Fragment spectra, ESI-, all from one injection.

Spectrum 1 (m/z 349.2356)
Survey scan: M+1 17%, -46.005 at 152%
267.2332,100% [C17H31O2-] 59.0139,24% [C2H3O2-] 349.2370,18% [C19H34NaO4- (precursor)] 312.1074,13% 332.6522,11%
Annotation: Ion formula C19H34NaO4-; adduct and structure open. Another ion of the same compound would help confirm this. RT 4.4 min. Energy setting: 30.

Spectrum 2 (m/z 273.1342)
273.1351,100% [C13H21O6- (precursor)] 213.0767,92% [C10H13O5-] 59.0138,83% [C2H3O2-] 87.0086,43% [C3H3O3-] 57.0345,21% [C3H5O-] 169.0869,19% [C9H13O3-] 113.0606,14% [C6H9O2-] 127.0399,12% [C6H7O3-] 99.0450,11% [C5H7O2-] 143.0709,10% [C7H11O3-] 97.0656,10% [C6H9O-] 125.0605,9% [C7H9O2-] 125.0967,9% [C8H13O-] 73.0294,8% [C3H5O2-]
Annotation: Ion formula C13H21O6-; adduct and structure open. RT 4.4 min. Energy setting: 30.

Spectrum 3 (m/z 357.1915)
59.0140,100% [C2H3O2-] 87.0091,43% [C3H3O3-] 143.0713,39% [C7H11O3-] 105.8575,27% 138.0097,27% 70.0823,25%
Annotation: Ion formula C18H29O7-; adduct and structure open. RT 4.4 min. Energy setting: 30.

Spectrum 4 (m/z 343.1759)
59.0138,100% [C2H3O2-] 87.0088,53% [C3H3O3-] 57.0348,38% [C3H5O-] 237.9738,31%
Annotation: Ion formula C17H27O7-; adduct and structure open. RT 4.4 min. Energy setting: 30.

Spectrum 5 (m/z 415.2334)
59.0138,100% [C2H3O2-]
Annotation: Ion formula C21H35O8-; adduct and structure open. RT 4.4 min. Energy setting: 30.

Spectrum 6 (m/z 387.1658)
59.0138,100% [C2H3O2-] 87.0083,32% [C3H3O3-] 136.1265,20%
Annotation: Ion formula C18H27O9-; adduct and structure open. RT 4.4 min. Energy setting: 30.

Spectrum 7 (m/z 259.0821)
87.0086,100% [C3H3O3-] 59.0140,66% [C2H3O2-] 99.0456,36% [C5H7O2-] 111.0818,18% [C7H11O-] 113.0605,18% [C6H9O2-] 57.0345,18% [C3H5O-] 77.0406,16% [C6H5-]
Annotation: Ion formula C11H15O7-; adduct and structure open. RT 4.4 min. Energy setting: 30.

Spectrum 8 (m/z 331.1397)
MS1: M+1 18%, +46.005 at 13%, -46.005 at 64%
59.0137,100% [C2H3O2-] 271.1198,18% 191.0594,9% 131.1484,8%
Annotation: Ion formula C15H23O8-; adduct and structure open. RT 4.4 min. Energy setting: 30.

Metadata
Source: Caenorhabditis elegans
MS platform: Thermo Orbitrap ID-X Tribrid
Sample: material: whole worms (day 1 adults); medium: NGM plates with OP50, 51 mM NaCl; genotype: wild type; method: negative mode lipidomics, C18; time: day 1 adult; chromatography: Reversed phase; Thermo Accucore Vanquish C18+ UHPLC (100 x 2.1mm, 1.5um)
Data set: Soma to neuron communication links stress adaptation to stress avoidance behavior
